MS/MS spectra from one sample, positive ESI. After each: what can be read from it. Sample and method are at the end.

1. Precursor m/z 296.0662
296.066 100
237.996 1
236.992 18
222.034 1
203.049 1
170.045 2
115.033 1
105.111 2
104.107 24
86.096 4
Glycero-3-phosphocholine, C[N+](C)(C)CCOP(=O)([O-])OCC(O)CO; C8H20NO6P, [M+K]+. No standard was run. Class: Glycerophospholipids. Eluted at 0.3 min.
Possible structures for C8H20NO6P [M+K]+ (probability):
- 0.95 Glycero-3-phosphocholine, C[N+](C)(C)CCOP(=O)([O-])OCC(O)CO
- 0.05 other

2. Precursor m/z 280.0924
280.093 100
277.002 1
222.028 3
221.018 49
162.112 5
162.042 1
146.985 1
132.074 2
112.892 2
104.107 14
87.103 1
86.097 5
Glycero-3-phosphocholine, C[N+](C)(C)CCOP(=O)([O-])OCC(O)CO; C8H20NO6P, [M+Na]+. No standard was run. Class: Glycerophospholipids. Eluted at 0.3 min.
Possible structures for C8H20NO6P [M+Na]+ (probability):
- 0.94 Glycero-3-phosphocholine, C[N+](C)(C)CCOP(=O)([O-])OCC(O)CO
- 0.06 other

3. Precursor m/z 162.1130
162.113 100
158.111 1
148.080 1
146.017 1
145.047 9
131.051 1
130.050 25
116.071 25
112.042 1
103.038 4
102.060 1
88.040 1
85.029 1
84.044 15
Ion formula C7H16NO3+; adduct and structure open. Eluted at 0.3 min.

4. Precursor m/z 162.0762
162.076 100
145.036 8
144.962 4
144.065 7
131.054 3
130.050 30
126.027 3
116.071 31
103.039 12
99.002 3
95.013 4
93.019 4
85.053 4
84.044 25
Likely formula C6H11NO4 ([M+H]+, ion C6H12NO4+). Eluted at 0.4 min.
Possible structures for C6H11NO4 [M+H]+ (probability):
- 0.30 Glutamic acid gamma methyl ester, COC(=O)CCC(N)C(=O)O
- 0.70 other

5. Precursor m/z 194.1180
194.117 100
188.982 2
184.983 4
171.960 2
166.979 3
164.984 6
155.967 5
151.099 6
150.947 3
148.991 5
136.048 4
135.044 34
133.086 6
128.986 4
Likely formula C11H15NO2 ([M+H]+, ion C11H16NO2+). Eluted at 1.3 min.

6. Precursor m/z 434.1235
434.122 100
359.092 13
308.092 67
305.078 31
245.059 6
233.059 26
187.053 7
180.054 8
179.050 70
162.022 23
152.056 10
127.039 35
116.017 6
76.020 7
Likely formula C16H23N3O9S ([M+H]+, ion C16H24N3O9S+). Class: Carboxylic acids and derivatives. Eluted at 1.3 min.

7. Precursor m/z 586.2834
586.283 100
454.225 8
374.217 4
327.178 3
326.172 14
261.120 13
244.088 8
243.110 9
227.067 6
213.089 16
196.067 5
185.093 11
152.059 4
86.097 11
Likely formula C24H39N7O10 ([M+H]+, ion C24H40N7O10+). Class: Polypeptides. Eluted at 1.4 min.
Possible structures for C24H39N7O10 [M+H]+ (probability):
- 0.12 CC(C)CC(NC(=O)C1CCCN1C(=O)C(N)CC(=O)O)C(=O)NC(CCC(N)=O)C(=O)NC(CC(N)=O)C(=O)O (in silico)
- 0.88 other

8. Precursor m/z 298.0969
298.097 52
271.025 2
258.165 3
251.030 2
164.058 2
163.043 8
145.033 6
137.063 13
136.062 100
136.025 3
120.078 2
[M+H]+ of C11H15N5O3S: 5'-methylthioadenosine, CSCC1OC(n2cnc3c(N)ncnc32)C(O)C1O, or an isomer much like it. Class: 5'-deoxyribonucleosides. Eluted at 1.4 min.
Possible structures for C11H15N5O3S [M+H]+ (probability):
- 0.45 5'-methylthioadenosine, CSCC1OC(n2cnc3c(N)ncnc32)C(O)C1O
- 0.55 other

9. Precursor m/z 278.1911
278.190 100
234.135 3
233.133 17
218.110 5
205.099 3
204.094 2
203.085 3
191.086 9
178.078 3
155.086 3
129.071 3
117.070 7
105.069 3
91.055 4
Ion formula C20H24N+; adduct and structure open. Eluted at 4.3 min.

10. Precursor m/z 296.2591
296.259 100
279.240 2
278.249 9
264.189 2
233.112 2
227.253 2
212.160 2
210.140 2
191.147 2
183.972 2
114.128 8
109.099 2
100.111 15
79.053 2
Ion formula C18H34NO2+; adduct and structure open. Eluted at 4.7 min.

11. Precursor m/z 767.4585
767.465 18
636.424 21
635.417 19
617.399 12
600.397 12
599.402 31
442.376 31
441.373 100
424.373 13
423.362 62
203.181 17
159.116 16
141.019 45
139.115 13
Ion formula C41H67O13+; adduct and structure open. Eluted at 5.7 min.

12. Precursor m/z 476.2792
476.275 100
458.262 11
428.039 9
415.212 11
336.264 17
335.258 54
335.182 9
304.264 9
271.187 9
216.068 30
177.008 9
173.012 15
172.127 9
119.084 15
Level 3: LPE 18:3 | C23H42NO7P | [M+H]+. Double-bond position and branching are not determined. Eluted at 6.4 min.

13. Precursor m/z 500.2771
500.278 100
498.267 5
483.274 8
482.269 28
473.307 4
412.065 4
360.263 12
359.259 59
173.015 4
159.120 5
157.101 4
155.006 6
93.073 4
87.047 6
[M+H]+ of LPE 20:5, C25H42NO7P (rule-based lipid annotation). The chain is known only by its carbons and double bonds. Eluted at 6.5 min.

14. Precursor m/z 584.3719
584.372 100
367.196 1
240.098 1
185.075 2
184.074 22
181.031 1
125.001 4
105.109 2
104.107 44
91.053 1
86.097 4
Level 3: LPC 23:5 | C31H54NO7P | [M+H]+. The chain is known only by its carbons and double bonds. Eluted at 6.9 min.

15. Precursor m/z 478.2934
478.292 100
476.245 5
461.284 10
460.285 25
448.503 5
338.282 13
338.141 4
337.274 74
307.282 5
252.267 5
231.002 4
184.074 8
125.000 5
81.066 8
Ion formula C23H45NO7P+; adduct and structure open. Eluted at 6.9 min.

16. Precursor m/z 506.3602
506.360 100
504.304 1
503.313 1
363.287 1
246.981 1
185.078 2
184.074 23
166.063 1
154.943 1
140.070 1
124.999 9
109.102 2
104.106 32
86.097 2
[M+H]+ of LPC O-18:2, C26H52NO6P. Eluted at 7.1 min.

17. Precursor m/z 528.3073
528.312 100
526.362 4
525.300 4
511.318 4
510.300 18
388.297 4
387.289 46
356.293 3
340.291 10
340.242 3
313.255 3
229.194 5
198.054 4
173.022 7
Level 3: LPE 22:5 | C27H46NO7P | [M+H]+. Double-bond position and branching are not determined. Eluted at 7.3 min.

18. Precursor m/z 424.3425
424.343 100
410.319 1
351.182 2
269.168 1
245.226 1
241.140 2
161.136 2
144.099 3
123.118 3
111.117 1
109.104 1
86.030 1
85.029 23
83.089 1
Ion formula C25H46NO4+; adduct and structure open. Class: Fatty Acyls. Eluted at 7.4 min.

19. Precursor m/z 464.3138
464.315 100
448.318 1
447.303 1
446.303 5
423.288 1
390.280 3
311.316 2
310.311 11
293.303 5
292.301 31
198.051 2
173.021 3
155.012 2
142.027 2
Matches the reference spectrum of LPE O-18:2: C23H46NO6P, ion [M+H]+. Double-bond position and branching are not determined. Eluted at 7.6 min.

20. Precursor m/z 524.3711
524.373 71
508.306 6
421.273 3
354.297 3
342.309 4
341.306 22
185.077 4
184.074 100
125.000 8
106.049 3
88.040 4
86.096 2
Ion formula C26H55NO7P+; adduct and structure open. Class: Glycerophospholipids. Eluted at 8.0 min.

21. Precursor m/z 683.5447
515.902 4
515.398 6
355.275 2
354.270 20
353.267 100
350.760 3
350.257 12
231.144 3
Ion formula C38H76NaO8+; adduct and structure open. Eluted at 9.1 min.

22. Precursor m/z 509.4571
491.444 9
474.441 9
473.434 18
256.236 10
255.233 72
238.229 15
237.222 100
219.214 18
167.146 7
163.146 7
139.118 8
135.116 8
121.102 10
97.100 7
Ion formula C32H61O4+; adduct and structure open. Eluted at 9.2 min.

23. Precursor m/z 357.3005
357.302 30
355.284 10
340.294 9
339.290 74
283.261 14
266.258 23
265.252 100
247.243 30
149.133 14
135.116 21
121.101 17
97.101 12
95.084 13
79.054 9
MG 18:1, C21H40O4, [M+H]+ (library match). Eluted at 9.3 min.

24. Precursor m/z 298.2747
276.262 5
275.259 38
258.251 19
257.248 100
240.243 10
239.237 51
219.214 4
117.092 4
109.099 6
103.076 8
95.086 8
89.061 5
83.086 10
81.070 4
Ion formula C18H36NO2+; adduct and structure open. Eluted at 10.0 min.

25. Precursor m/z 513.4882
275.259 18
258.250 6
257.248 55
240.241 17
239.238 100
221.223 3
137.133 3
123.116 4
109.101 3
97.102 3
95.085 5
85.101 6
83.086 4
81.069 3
Ion formula C32H65O4+; adduct and structure open. Class: Fatty Acyls. Eluted at 10.0 min.

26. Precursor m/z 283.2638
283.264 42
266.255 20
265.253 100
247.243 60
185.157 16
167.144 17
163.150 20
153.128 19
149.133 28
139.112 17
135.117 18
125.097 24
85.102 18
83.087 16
Ion formula C18H35O2+; adduct and structure open. Eluted at 10.2 min.

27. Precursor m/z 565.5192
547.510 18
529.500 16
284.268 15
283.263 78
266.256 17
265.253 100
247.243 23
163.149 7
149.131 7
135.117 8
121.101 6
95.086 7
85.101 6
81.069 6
Ion formula C36H69O4+; adduct and structure open. Class: Fatty Acyls. Eluted at 10.2 min.

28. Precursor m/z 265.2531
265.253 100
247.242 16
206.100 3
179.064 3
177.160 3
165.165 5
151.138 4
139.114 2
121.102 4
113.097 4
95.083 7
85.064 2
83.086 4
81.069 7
Ion formula C18H33O+; adduct and structure open. Eluted at 10.2 min.

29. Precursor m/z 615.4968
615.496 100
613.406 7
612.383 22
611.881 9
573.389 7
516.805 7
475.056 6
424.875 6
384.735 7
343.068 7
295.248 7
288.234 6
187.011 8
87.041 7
Unknown. Eluted at 11.8 min.

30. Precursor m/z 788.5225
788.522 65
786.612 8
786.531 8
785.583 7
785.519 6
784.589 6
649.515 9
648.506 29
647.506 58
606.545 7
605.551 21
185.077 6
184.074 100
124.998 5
Ion formula C45H75NO8P+; adduct and structure open. Class: Glycerophospholipids. Eluted at 12.0 min.

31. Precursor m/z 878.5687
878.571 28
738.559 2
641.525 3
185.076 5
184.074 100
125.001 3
Fragments are those of a phosphatidylcholine. Mass fits PC 44:12, C52H80NO8P, as [M+H]+. Eluted at 12.1 min.

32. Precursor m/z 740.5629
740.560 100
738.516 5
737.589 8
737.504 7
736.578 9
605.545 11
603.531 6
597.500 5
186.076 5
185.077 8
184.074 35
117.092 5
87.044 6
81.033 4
ether phosphatidylcholine; PC O-34:4; C42H78NO7P; [M+H]+. Sum composition; the individual chains are not resolved. Eluted at 12.4 min.

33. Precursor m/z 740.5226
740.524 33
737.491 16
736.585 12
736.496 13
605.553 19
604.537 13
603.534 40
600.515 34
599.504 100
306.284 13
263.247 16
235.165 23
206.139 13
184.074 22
Ion formula C41H75NO8P+; adduct and structure open. Eluted at 12.5 min.

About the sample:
Organism: Mus musculus
Acquired on: Bruker impact HD (Q-TOF)
Preparation in this study: Untargeted LC-MS/MS on a Bruker impact HD Q-TOF of extracts from maternal and fetal tissues, serum, urine, feces and cecal content.
Time: embryonic day 17.5
Material: maternal small intestine
Title: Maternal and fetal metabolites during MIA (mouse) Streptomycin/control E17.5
